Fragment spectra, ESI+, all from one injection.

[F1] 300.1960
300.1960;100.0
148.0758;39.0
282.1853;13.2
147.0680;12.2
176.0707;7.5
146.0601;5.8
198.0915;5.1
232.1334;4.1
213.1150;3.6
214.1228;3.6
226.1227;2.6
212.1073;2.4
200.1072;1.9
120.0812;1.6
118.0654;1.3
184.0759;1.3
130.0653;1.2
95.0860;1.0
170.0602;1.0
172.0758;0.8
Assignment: Likely formula C19H25NO2 ([M+H]+, ion C19H26NO2+). Retention 4.6 min.
Fragment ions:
  300.1960 precursor
  282.1853 C19H24NO+ (loss of H2O)
  232.1334 C14H18NO2+ (loss of C5H8)
  226.1227 C15H16NO+ (loss of C4H10O)
  214.1228 C14H16NO+ (loss of C5H10O)
  212.1073 C14H14NO+ (loss of C5H12O)
  200.1072 C13H14NO+ (loss of C6H12O)
  198.0915 C13H12NO+ (loss of C6H14O)
  176.0707 C10H10NO2+ (loss of C9H16)
  148.0758 C9H10NO+ (loss of C10H16O)
  147.0680 C9H9NO+•
  146.0601 C9H8NO+ (loss of C10H18O)
  120.0812 C8H10N+ (loss of C11H16O2)

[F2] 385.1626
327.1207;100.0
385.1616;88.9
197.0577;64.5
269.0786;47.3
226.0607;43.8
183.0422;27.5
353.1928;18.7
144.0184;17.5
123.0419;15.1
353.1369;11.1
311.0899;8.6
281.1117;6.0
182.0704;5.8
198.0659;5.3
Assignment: Likely formula C20H26O6 ([M+Na]+, ion C20H26NaO6+). Retention 4.1 min.
Fragment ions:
  385.1616 precursor
  353.1369 C19H22NaO5+ (loss of CH4O)
  327.1207 C17H20NaO5+ (loss of C3H6O)
  311.0899 C16H16NaO5+ (loss of C4H10O)
  269.0786 C14H14NaO4+ (loss of C6H12O2)
  226.0607 C12H11NaO3+•
  197.0577 C11H10NaO2+ (loss of C9H16O4)
  183.0422 C10H8NaO2+
  144.0184 C7H5NaO2+•
  123.0419 C5H8NaO2+

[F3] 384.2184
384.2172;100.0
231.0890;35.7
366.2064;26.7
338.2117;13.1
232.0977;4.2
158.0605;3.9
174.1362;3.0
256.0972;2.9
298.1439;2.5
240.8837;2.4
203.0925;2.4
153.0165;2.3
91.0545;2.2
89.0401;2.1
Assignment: Composition C23H30NO4+; not identified further. Retention 5.1 min.
Fragment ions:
  384.2172 precursor
  366.2064 C23H28NO3+ (loss of H2O)
  338.2117 C22H28NO2+ (loss of CH2O2)
  298.1439 C18H20NO3+ (loss of C5H10O)
  256.0972 C15H14NO3+ (loss of C8H16O)
  232.0977 C13H14NO3+ (loss of C10H16O)
  231.0890 C13H13NO3+•
  158.0605 C10H8NO+
  91.0545 C7H7+

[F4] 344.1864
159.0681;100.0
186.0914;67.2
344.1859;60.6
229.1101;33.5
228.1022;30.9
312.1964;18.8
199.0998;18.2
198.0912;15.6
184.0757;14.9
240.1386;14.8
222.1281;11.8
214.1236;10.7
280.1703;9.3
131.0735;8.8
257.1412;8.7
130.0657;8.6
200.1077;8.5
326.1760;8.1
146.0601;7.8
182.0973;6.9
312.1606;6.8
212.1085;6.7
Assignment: Composition C20H26NO4+; not identified further. Retention 4.0 min.
Fragment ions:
  344.1859 precursor
  326.1760 C20H24NO3+ (loss of H2O)
  312.1606 C19H22NO3+ (loss of CH4O)
  280.1703 C19H22NO+ (loss of CH2O2 + H2O)
  240.1386 C16H18NO+ (loss of C4H8O3)
  229.1101 C14H15NO2+•
  228.1022 C14H14NO2+ (loss of C6H12O2)
  222.1281 C16H16N+ (loss of C4H10O4)
  214.1236 C14H16NO+ (loss of C6H10O3)
  212.1085 C14H14NO+ (loss of C6H12O3)
  200.1077 C13H14NO+ (loss of C7H12O3)
  199.0998 C13H13NO+•
  198.0912 C13H12NO+ (loss of C7H14O3)
  186.0914 C12H12NO+ (loss of C8H14O3)
  184.0757 C12H10NO+ (loss of C8H16O3)
  182.0973 C13H12N+ (loss of C7H14O4)
  159.0681 C10H9NO+•
  146.0601 C9H8NO+ (loss of C11H18O3)
  130.0657 C9H8N+

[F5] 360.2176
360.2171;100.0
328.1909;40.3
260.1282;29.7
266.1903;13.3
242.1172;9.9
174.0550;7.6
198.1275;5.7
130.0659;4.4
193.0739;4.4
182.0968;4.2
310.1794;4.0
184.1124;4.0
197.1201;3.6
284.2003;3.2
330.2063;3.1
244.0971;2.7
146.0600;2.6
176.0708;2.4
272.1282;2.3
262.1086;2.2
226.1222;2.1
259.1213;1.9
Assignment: Composition C21H30NO4+; not identified further. Retention 3.7 min.
Fragment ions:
  360.2171 precursor
  330.2063 C20H28NO3+ (loss of CH2O)
  328.1909 C20H26NO3+ (loss of CH4O)
  272.1282 C16H18NO3+ (loss of C5H12O)
  266.1903 C19H24N+ (loss of C2H6O4)
  262.1086 C14H16NO4+ (loss of C7H14)
  260.1282 C15H18NO3+ (loss of C6H12O)
  244.0971 C14H14NO3+ (loss of C7H16O)
  198.1275 C14H16N+ (loss of C7H14O4)
  193.0739 C10H11NO3+•
  184.1124 C13H14N+ (loss of C8H16O4)
  182.0968 C13H12N+ (loss of C8H18O4)
  176.0708 C10H10NO2+ (loss of C11H20O2)
  174.0550 C10H8NO2+ (loss of C11H22O2)
  146.0600 C9H8NO+
  130.0659 C9H8N+

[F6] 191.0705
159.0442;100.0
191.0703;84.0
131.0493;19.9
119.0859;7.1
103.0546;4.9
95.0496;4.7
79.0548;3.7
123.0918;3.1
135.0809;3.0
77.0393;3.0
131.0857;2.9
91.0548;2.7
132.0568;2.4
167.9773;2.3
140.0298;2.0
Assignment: Composition C11H11O3+; not identified further. Retention 3.8 min.
Fragment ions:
  191.0703 precursor
  159.0442 C10H7O2+ (loss of CH4O)
  131.0493 C9H7O+ (loss of C2H4O2)
  119.0859 C9H11+ (loss of C2O3)
  103.0546 C8H7+ (loss of C3H4O3)
  95.0496 C6H7O+ (loss of C5H4O2)

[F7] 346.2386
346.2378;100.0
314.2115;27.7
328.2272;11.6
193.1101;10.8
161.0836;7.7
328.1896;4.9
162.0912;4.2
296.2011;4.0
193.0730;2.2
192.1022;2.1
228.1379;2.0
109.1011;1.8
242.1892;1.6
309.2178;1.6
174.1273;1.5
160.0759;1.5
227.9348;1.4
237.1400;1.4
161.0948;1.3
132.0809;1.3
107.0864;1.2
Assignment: Likely formula C21H31NO3 ([M+H]+, ion C21H32NO3+). Retention 3.7 min.
Possible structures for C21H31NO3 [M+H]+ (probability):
  COC(=O)C1CCC2C3CCC4N(C)C(=O)C=CC4(C)C3CCC12C (15%)
  C=C1C2CCC3(C(O)CC4C5(C)CCCC4(C=NC5OC)C3C2)C1O (4%)
  COC1CC=C(C)CC2OC3NC(=O)C1=C3C2C(C)CCC=C(C)C (3%)
  other (78%)
Fragment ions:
  346.2378 precursor
  328.2272 C21H30NO2+ (loss of H2O)
  314.2115 C20H28NO2+ (loss of CH4O)
  296.2011 C20H26NO+ (loss of CH6O2)
  193.1101 C11H15NO2+•
  192.1022 C11H14NO2+ (loss of C10H18O)
  174.1273 C12H16N+ (loss of C9H16O3)
  162.0912 C10H12NO+ (loss of C11H20O2)
  161.0836 C10H11NO+•
  160.0759 C10H10NO+ (loss of C11H22O2)
  132.0809 C9H10N+
  109.1011 C8H13+
  107.0864 C8H11+

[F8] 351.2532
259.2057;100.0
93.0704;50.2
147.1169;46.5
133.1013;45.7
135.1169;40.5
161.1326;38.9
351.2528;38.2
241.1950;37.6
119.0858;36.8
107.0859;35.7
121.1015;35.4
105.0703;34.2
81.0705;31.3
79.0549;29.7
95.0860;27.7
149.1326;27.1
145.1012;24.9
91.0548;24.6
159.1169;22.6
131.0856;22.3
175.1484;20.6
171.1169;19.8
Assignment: Composition C21H35O4+; not identified further. Retention 4.7 min.
Fragment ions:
  351.2528 precursor
  259.2057 C18H27O+ (loss of C3H8O3)
  241.1950 C18H25+ (loss of C3H10O4)
  175.1484 C13H19+ (loss of C8H16O4)
  171.1169 C13H15+ (loss of C8H20O4)
  161.1326 C12H17+ (loss of C9H18O4)
  159.1169 C12H15+ (loss of C9H20O4)
  149.1326 C11H17+
  147.1169 C11H15+
  145.1012 C11H13+
  135.1169 C10H15+
  133.1013 C10H13+
  131.0856 C10H11+
  121.1015 C9H13+
  119.0858 C9H11+
  107.0859 C8H11+
  105.0703 C8H9+
  95.0860 C7H11+
  93.0704 C7H9+
  91.0548 C7H7+
  81.0705 C6H9+
  79.0549 C6H7+

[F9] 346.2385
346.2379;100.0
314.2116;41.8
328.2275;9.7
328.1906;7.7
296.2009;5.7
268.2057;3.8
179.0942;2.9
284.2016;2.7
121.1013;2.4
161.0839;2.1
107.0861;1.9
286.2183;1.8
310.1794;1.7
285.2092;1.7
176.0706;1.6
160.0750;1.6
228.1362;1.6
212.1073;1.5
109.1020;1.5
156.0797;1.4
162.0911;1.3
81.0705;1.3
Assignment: Composition C21H32NO3+; not identified further. Retention 4.1 min.
Fragment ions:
  346.2379 precursor
  328.2275 C21H30NO2+ (loss of H2O)
  314.2116 C20H28NO2+ (loss of CH4O)
  296.2009 C20H26NO+ (loss of CH6O2)
  286.2183 C19H28NO+ (loss of C2H4O2)
  284.2016 C19H26NO+ (loss of C2H6O2)
  268.2057 C19H26N+ (loss of C2H6O3)
  121.1013 C9H13+
  107.0861 C8H11+

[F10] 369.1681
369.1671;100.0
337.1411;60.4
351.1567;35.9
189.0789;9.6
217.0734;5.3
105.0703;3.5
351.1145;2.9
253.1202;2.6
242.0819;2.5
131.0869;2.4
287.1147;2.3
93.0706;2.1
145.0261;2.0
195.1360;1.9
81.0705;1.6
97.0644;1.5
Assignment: Composition C20H26NaO5+; not identified further. Another ion of the same compound would help confirm this. Retention 4.8 min.
Fragment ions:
  369.1671 precursor
  351.1567 C20H24NaO4+ (loss of H2O)
  337.1411 C19H22NaO4+ (loss of CH4O)
  253.1202 C15H18NaO2+ (loss of C5H8O3)
  105.0703 C8H9+

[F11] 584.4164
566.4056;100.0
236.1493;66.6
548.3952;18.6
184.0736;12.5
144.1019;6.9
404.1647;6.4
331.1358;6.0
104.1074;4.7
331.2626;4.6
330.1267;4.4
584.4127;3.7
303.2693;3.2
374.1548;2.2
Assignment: Formula only (level 4): C32H57NO8, [M+H]+. Retention 4.7 min.
Fragment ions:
  584.4127 precursor
  566.4056 C32H56NO7+ (loss of H2O)
  548.3952 C32H54NO6+ (loss of 2 H2O)
  236.1493 C10H22NO5+
  184.0736 C9H12O4+•
  144.1019 C7H14NO2+
  104.1074 C5H14NO+

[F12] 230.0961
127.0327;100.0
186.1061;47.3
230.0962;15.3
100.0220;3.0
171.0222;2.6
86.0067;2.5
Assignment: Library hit: Ergothioneine; C9H15N3O2S; [M+H]+; C[N+](C)(C)C(Cc1c[nH]c(=S)[nH]1)C(=O)[O-]. (Organic acids and derivatives > Carboxylic acids and derivatives). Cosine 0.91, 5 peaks. Retention 3.6 min.
Fragment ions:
  230.0962 precursor
  186.1061 C8H16N3S+ (loss of CO2)
  171.0222 C6H7N2O2S+ (loss of C3H9N)
  127.0327 C5H7N2S+ (loss of C4H9NO2)
  100.0220 C4H6NS+ (loss of C5H10N2O2)
  86.0067 C3H4NS+ (loss of C6H12N2O2)

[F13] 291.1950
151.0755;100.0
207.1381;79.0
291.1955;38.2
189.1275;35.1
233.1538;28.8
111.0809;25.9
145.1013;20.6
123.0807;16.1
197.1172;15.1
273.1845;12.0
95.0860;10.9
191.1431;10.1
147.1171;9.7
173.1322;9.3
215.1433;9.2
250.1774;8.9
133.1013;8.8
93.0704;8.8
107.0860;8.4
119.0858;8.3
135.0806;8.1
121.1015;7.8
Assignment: Composition C18H27O3+; not identified further. Retention 4.7 min.
Fragment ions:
  291.1955 precursor
  273.1845 C18H25O2+ (loss of H2O)
  233.1538 C15H21O2+ (loss of C3H6O)
  215.1433 C15H19O+ (loss of C3H8O2)
  207.1381 C13H19O2+ (loss of C5H8O)
  197.1172 C11H17O3+ (loss of C7H10)
  191.1431 C13H19O+ (loss of C5H8O2)
  189.1275 C13H17O+ (loss of C5H10O2)
  173.1322 C13H17+ (loss of C5H10O3)
  151.0755 C9H11O2+ (loss of C9H16O)
  147.1171 C11H15+ (loss of C7H12O3)
  145.1013 C11H13+ (loss of C7H14O3)
  135.0806 C9H11O+ (loss of C9H16O2)
  133.1013 C10H13+ (loss of C8H14O3)
  123.0807 C8H11O+ (loss of C10H16O2)
  121.1015 C9H13+ (loss of C9H14O3)
  119.0858 C9H11+ (loss of C9H16O3)
  111.0809 C7H11O+ (loss of C11H16O2)
  107.0860 C8H11+ (loss of C10H16O3)
  95.0860 C7H11+ (loss of C11H16O3)
  93.0704 C7H9+ (loss of C11H18O3)

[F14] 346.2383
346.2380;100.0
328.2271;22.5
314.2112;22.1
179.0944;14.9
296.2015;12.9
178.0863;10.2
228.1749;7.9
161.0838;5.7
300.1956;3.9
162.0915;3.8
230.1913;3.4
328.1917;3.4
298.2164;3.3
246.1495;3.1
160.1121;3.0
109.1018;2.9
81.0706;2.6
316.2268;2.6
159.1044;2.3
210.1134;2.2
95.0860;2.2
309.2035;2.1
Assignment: Likely formula C21H31NO3 ([M+H]+, ion C21H32NO3+). Retention 3.9 min.
Fragment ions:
  346.2380 precursor
  328.2271 C21H30NO2+ (loss of H2O)
  316.2268 C20H30NO2+ (loss of CH2O)
  314.2112 C20H28NO2+ (loss of CH4O)
  300.1956 C19H26NO2+ (loss of C2H6O)
  298.2164 C20H28NO+ (loss of CH4O2)
  296.2015 C20H26NO+ (loss of CH6O2)
  246.1495 C15H20NO2+ (loss of C6H12O)
  230.1913 C16H24N+ (loss of C5H8O3)
  228.1749 C16H22N+ (loss of C5H10O3)
  210.1134 C11H16NO3+ (loss of C10H16)
  179.0944 C10H13NO2+•
  178.0863 C10H12NO2+ (loss of C11H20O)
  162.0915 C10H12NO+ (loss of C11H20O2)
  161.0838 C10H11NO+•
  160.1121 C11H14N+ (loss of C10H18O3)
  159.1044 C11H13N+•
  109.1018 C8H13+
  95.0860 C7H11+
  81.0706 C6H9+

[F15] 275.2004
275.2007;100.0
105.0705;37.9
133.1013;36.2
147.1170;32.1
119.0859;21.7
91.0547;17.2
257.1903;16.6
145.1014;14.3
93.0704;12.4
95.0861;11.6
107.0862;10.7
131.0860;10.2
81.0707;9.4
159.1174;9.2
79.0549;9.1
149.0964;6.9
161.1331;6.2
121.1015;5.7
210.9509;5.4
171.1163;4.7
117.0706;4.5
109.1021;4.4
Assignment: Composition C18H27O2+; not identified further. Class: Fatty Acyls. Retention 4.9 min.
Fragment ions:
  275.2007 precursor
  257.1903 C18H25O+ (loss of H2O)
  161.1331 C12H17+ (loss of C6H10O2)
  159.1174 C12H15+ (loss of C6H12O2)
  149.0964 C10H13O+ (loss of C8H14O)
  147.1170 C11H15+ (loss of C7H12O2)
  145.1014 C11H13+ (loss of C7H14O2)
  133.1013 C10H13+ (loss of C8H14O2)
  131.0860 C10H11+ (loss of C8H16O2)
  121.1015 C9H13+ (loss of C9H14O2)
  119.0859 C9H11+ (loss of C9H16O2)
  117.0706 C9H9+ (loss of C9H18O2)
  109.1021 C8H13+ (loss of C10H14O2)
  107.0862 C8H11+ (loss of C10H16O2)
  105.0705 C8H9+ (loss of C10H18O2)
  95.0861 C7H11+ (loss of C11H16O2)
  93.0704 C7H9+ (loss of C11H18O2)
  91.0547 C7H7+ (loss of C11H20O2)
  81.0707 C6H9+ (loss of C12H18O2)
  79.0549 C6H7+ (loss of C12H20O2)

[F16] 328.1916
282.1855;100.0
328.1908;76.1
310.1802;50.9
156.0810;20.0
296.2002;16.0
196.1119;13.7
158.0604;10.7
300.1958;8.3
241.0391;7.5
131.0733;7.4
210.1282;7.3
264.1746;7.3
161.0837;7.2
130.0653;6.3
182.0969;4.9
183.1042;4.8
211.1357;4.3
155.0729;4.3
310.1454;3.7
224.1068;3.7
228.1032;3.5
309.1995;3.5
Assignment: Composition C20H26NO3+; not identified further. Retention 4.2 min.
Fragment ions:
  328.1908 precursor
  310.1802 C20H24NO2+ (loss of H2O)
  300.1958 C19H26NO2+ (loss of CO)
  282.1855 C19H24NO+ (loss of CH2O2)
  264.1746 C19H22N+ (loss of CH2O2 + H2O)
  210.1282 C15H16N+ (loss of C5H10O3)
  196.1119 C14H14N+ (loss of C6H12O3)
  182.0969 C13H12N+ (loss of C7H14O3)
  158.0604 C10H8NO+ (loss of C10H18O2)
  156.0810 C11H10N+ (loss of C9H16O3)
  130.0653 C9H8N+ (loss of C11H18O3)

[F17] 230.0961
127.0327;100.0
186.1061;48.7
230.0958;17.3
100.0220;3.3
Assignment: Ergothioneine, C9H15N3O2S, [M+H]+, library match (level 2). SMILES [nH]1c(CC(C(=O)[O-])[N+](C)(C)C)c[nH]c1=S. Class: Organic acids and derivatives > Carboxylic acids and derivatives. Retention 4.0 min.
Fragment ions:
  230.0958 precursor
  186.1061 C8H16N3S+ (loss of CO2)
  127.0327 C5H7N2S+ (loss of C4H9NO2)
  100.0220 C4H6NS+ (loss of C5H10N2O2)

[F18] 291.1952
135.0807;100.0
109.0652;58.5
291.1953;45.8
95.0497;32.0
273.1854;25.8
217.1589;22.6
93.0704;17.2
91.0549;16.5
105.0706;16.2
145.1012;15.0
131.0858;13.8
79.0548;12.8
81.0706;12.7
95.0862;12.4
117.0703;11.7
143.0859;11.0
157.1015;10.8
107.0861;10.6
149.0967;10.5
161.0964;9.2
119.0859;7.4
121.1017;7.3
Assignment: Composition C18H27O3+; not identified further. Retention 4.9 min.
Fragment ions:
  291.1953 precursor
  273.1854 C18H25O2+ (loss of H2O)
  217.1589 C15H21O+ (loss of C3H6O2)
  161.0964 C11H13O+ (loss of C7H14O2)
  157.1015 C12H13+ (loss of C6H14O3)
  149.0967 C10H13O+ (loss of C8H14O2)
  145.1012 C11H13+ (loss of C7H14O3)
  143.0859 C11H11+ (loss of C7H16O3)
  135.0807 C9H11O+ (loss of C9H16O2)
  131.0858 C10H11+ (loss of C8H16O3)
  121.1017 C9H13+ (loss of C9H14O3)
  119.0859 C9H11+ (loss of C9H16O3)
  117.0703 C9H9+ (loss of C9H18O3)
  109.0652 C7H9O+ (loss of C11H18O2)
  107.0861 C8H11+ (loss of C10H16O3)
  105.0706 C8H9+ (loss of C10H18O3)
  95.0862 C7H11+ (loss of C11H16O3)
  95.0497 C6H7O+ (loss of C12H20O2)
  93.0704 C7H9+ (loss of C11H18O3)
  91.0549 C7H7+
  81.0706 C6H9+
  79.0548 C6H7+

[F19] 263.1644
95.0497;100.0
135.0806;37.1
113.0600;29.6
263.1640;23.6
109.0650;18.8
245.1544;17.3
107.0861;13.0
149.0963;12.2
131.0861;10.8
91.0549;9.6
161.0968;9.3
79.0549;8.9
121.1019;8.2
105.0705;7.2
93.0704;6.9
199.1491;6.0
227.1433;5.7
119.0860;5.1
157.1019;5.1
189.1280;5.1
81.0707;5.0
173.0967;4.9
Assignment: Composition C16H23O3+; not identified further. Retention 4.4 min.
Fragment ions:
  263.1640 precursor
  245.1544 C16H21O2+ (loss of H2O)
  227.1433 C16H19O+ (loss of 2 H2O)
  199.1491 C15H19+ (loss of CH2O2 + H2O)
  189.1280 C13H17O+ (loss of C3H6O2)
  173.0967 C12H13O+ (loss of C4H10O2)
  161.0968 C11H13O+ (loss of C5H10O2)
  157.1019 C12H13+ (loss of C4H10O3)
  149.0963 C10H13O+ (loss of C6H10O2)
  135.0806 C9H11O+ (loss of C7H12O2)
  131.0861 C10H11+ (loss of C6H12O3)
  121.1019 C9H13+ (loss of C7H10O3)
  119.0860 C9H11+ (loss of C7H12O3)
  113.0600 C6H9O2+ (loss of C10H14O)
  109.0650 C7H9O+ (loss of C9H14O2)
  107.0861 C8H11+ (loss of C8H12O3)
  105.0705 C8H9+ (loss of C8H14O3)
  95.0497 C6H7O+ (loss of C10H16O2)
  93.0704 C7H9+ (loss of C9H14O3)
  91.0549 C7H7+ (loss of C9H16O3)
  81.0707 C6H9+ (loss of C10H14O3)
  79.0549 C6H7+ (loss of C10H16O3)

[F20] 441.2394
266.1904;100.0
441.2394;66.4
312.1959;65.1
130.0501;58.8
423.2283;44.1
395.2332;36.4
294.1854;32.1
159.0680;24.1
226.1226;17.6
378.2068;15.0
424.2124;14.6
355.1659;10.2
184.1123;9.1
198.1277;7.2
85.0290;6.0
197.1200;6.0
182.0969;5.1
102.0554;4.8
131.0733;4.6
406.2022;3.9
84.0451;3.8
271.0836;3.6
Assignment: Composition C25H33N2O5+; not identified further. Retention 4.6 min.
Fragment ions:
  441.2394 precursor
  424.2124 C25H30NO5+ (loss of NH3)
  423.2283 C25H31N2O4+ (loss of H2O)
  395.2332 C24H31N2O3+ (loss of CH2O2)
  378.2068 C24H28NO3+ (loss of CH5NO2)
  355.1659 C20H23N2O4+ (loss of C5H10O)
  312.1959 C20H26NO2+ (loss of C5H7NO3)
  294.1854 C20H24NO+ (loss of C5H9NO4)
  266.1904 C19H24N+ (loss of C6H9NO5)
  226.1226 C15H16NO+
  198.1277 C14H16N+
  184.1123 C13H14N+
  182.0969 C13H12N+
  159.0680 C10H9NO+•
  130.0501 C5H8NO3+
  102.0554 C4H8NO2+
  85.0290 C4H5O2+

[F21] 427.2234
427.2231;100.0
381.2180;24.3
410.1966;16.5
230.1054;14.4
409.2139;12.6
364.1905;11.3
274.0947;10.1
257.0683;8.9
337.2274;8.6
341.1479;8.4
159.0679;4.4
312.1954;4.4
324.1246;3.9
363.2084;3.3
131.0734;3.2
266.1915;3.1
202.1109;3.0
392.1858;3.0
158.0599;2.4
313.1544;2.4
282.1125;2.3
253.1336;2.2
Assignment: Tentative composition C24H31N2O5+. Retention 4.7 min.
Fragment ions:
  427.2231 precursor
  410.1966 C24H28NO5+ (loss of NH3)
  409.2139 C24H29N2O4+ (loss of H2O)
  392.1858 C24H26NO4+ (loss of H2O + NH3)
  381.2180 C23H29N2O3+ (loss of CH2O2)
  364.1905 C23H26NO3+ (loss of CH5NO2)
  363.2084 C23H27N2O2+ (loss of CH2O2 + H2O)
  337.2274 C22H29N2O+ (loss of C2H2O4)
  324.1246 C19H18NO4+ (loss of C5H13NO)
  313.1544 C18H21N2O3+ (loss of C6H10O2)
  312.1954 C20H26NO2+ (loss of C4H5NO3)
  282.1125 C17H16NO3+ (loss of C7H15NO2)
  274.0947 C14H14N2O4+•
  266.1915 C19H24N+ (loss of C5H7NO5)
  257.0683 C14H11NO4+•
  253.1336 C16H17N2O+ (loss of C8H14O4)
  230.1054 C13H14N2O2+•
  202.1109 C12H14N2O+•
  159.0679 C10H9NO+•
  158.0599 C10H8NO+
  131.0734 C9H9N+•

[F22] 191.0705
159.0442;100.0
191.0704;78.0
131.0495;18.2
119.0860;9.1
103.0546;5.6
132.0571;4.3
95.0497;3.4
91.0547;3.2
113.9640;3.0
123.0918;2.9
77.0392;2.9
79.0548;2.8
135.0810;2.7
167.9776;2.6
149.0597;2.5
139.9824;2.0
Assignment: Composition C11H11O3+; not identified further. Retention 3.6 min.
Fragment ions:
  191.0704 precursor
  159.0442 C10H7O2+ (loss of CH4O)
  131.0495 C9H7O+ (loss of C2H4O2)
  119.0860 C9H11+ (loss of C2O3)
  103.0546 C8H7+ (loss of C3H4O3)

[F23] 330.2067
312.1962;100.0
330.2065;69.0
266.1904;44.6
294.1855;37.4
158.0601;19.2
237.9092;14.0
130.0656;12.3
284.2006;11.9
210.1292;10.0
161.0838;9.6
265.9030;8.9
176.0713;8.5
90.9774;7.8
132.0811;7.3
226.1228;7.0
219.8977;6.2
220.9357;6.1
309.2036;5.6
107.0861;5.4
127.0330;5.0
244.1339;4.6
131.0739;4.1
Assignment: Composition C20H28NO3+; not identified further. Retention 3.9 min.
Fragment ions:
  330.2065 precursor
  312.1962 C20H26NO2+ (loss of H2O)
  294.1855 C20H24NO+ (loss of 2 H2O)
  284.2006 C19H26NO+ (loss of CH2O2)
  266.1904 C19H24N+ (loss of CH2O2 + H2O)
  244.1339 C15H18NO2+ (loss of C5H10O)
  226.1228 C15H16NO+ (loss of C5H12O2)
  210.1292 C15H16N+ (loss of C5H12O3)
  176.0713 C10H10NO2+ (loss of C10H18O)
  158.0601 C10H8NO+ (loss of C10H20O2)
  132.0811 C9H10N+ (loss of C11H18O3)
  130.0656 C9H8N+
  107.0861 C8H11+

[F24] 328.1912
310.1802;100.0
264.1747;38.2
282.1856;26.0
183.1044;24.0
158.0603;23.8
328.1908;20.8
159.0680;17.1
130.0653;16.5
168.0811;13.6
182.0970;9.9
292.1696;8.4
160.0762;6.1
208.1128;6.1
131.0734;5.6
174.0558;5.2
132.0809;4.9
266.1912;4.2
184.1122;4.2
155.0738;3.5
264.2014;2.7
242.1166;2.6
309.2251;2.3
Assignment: Composition C20H26NO3+; not identified further. Retention 3.8 min.
Fragment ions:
  328.1908 precursor
  310.1802 C20H24NO2+ (loss of H2O)
  292.1696 C20H22NO+ (loss of 2 H2O)
  282.1856 C19H24NO+ (loss of CH2O2)
  266.1912 C19H24N+ (loss of CH2O3)
  264.1747 C19H22N+ (loss of CH2O2 + H2O)
  208.1128 C15H14N+ (loss of C5H12O3)
  184.1122 C13H14N+ (loss of C7H12O3)
  183.1044 C13H13N+•
  182.0970 C13H12N+ (loss of C7H14O3)
  174.0558 C10H8NO2+ (loss of C10H18O)
  168.0811 C12H10N+ (loss of C8H16O3)
  160.0762 C10H10NO+ (loss of C10H16O2)
  159.0680 C10H9NO+•
  158.0603 C10H8NO+ (loss of C10H18O2)
  132.0809 C9H10N+ (loss of C11H16O3)
  130.0653 C9H8N+ (loss of C11H18O3)

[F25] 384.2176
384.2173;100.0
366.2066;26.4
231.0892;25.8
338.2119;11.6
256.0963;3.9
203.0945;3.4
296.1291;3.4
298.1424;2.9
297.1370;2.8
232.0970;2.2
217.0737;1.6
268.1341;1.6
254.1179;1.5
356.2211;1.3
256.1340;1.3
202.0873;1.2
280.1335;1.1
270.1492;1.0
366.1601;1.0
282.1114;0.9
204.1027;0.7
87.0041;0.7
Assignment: Composition C23H30NO4+; not identified further. Retention 4.8 min.
Fragment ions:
  384.2173 precursor
  366.2066 C23H28NO3+ (loss of H2O)
  338.2119 C22H28NO2+ (loss of CH2O2)
  297.1370 C18H19NO3+•
  296.1291 C18H18NO3+ (loss of C5H12O)
  280.1335 C18H18NO2+ (loss of C5H12O2)
  268.1341 C17H18NO2+ (loss of C6H12O2)
  256.1340 C16H18NO2+ (loss of C7H12O2)
  254.1179 C16H16NO2+ (loss of C7H14O2)
  232.0970 C13H14NO3+ (loss of C10H16O)
  231.0892 C13H13NO3+•
  203.0945 C12H13NO2+•
  202.0873 C12H12NO2+ (loss of C11H18O2)

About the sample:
Species: Stachytarpheta cayennensis
MS platform: Q Exactive
Material: plant
Method: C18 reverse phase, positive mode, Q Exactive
Extract: methanol-water (4:1)
Latitude and longitude as deposited: 21.64 N, 158.07 W
Dataset: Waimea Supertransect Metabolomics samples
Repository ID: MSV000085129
